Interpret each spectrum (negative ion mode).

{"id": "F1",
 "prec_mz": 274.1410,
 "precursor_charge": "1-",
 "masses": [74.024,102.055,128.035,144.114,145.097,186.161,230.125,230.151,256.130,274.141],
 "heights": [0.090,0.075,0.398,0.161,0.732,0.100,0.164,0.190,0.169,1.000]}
Likely formula C11H21N3O5 ([M-H]-, ion C11H20N3O5-). Likely class: Carboxylic acids and derivatives. Estimated probability 1.00. Observed at 181 s. Collision energy 57.
Structure candidates for C11H21N3O5 [M-H]-, most likely first: lysylglutamic acid, NCCCCC(N)C(=O)NC(CCC(=O)O)C(=O)O (48%) | H-Glu-Lys-OH, NCCCCC(NC(=O)C(N)CCC(=O)O)C(=O)O (6%) | none of these (46%)
Assigned peaks: 74.024 = C2H4NO2- | 102.055 = C4H8NO2- | 128.035 = C5H6NO3- | 144.114 = C6H14N3O- | 145.097 = C6H13N2O2- | 186.161 = C9H20N3O- (loss of C2O4) | 230.151 = C10H20N3O3- (loss of CO2) | 256.130 = C11H18N3O4- (loss of H2O) | 274.141 = C11H20N3O5- (precursor)

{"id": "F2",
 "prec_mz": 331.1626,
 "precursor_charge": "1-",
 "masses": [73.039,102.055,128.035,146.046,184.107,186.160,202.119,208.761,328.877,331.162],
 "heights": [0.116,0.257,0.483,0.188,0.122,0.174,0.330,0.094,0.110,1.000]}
Likely formula C13H24N4O6 ([M-H]-, ion C13H23N4O6-). Estimated probability 0.91. Observed at 182 s. Collision energy 57.
Structure candidates for C13H24N4O6 [M-H]-, most likely first: Gly-Lys-Glu, NCCCCC(NC(=O)CN)C(=O)NC(CCC(=O)O)C(=O)O (49%) | none of these (51%)
Assigned peaks: 73.039 = C2H5N2O- | 102.055 = C4H8NO2- | 128.035 = C5H6NO3- | 146.046 = C5H8NO4- | 184.107 = C8H14N3O2- | 186.160 = C9H20N3O- | 202.119 = C8H16N3O3- | 331.162 = C13H23N4O6- (precursor)

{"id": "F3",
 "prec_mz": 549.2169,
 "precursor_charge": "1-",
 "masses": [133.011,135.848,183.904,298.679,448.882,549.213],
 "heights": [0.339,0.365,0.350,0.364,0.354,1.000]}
No confident match or formula. Observed at 182 s. Collision energy 57.

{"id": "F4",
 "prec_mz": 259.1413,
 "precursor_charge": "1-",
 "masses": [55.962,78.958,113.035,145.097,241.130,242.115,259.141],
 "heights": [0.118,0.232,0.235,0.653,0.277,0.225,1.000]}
Ion formula C10H19N4O4-; adduct and structure open. Estimated probability 1.00. Observed at 182 s. Collision energy 57.
Assigned peaks: 113.035 = C4H5N2O2- | 145.097 = C6H13N2O2- | 241.130 = C10H17N4O3- (loss of H2O) | 242.115 = C10H16N3O4- (loss of NH3) | 259.141 = C10H19N4O4- (precursor)

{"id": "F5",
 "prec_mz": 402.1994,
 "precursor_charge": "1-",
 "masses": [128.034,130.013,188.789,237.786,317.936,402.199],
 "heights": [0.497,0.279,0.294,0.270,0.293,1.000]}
No confident match or formula. Observed at 182 s. Collision energy 57.

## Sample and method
MS platform: Thermo Q Exactive HF hybrid Orbitrap
Material: bacterial growth medium
Medium: Brain Heart Infusion
Run type: medium control
Dose: 20 µM
This injection: factor: Azithromycin; sample source: bacterial growth media
Dataset: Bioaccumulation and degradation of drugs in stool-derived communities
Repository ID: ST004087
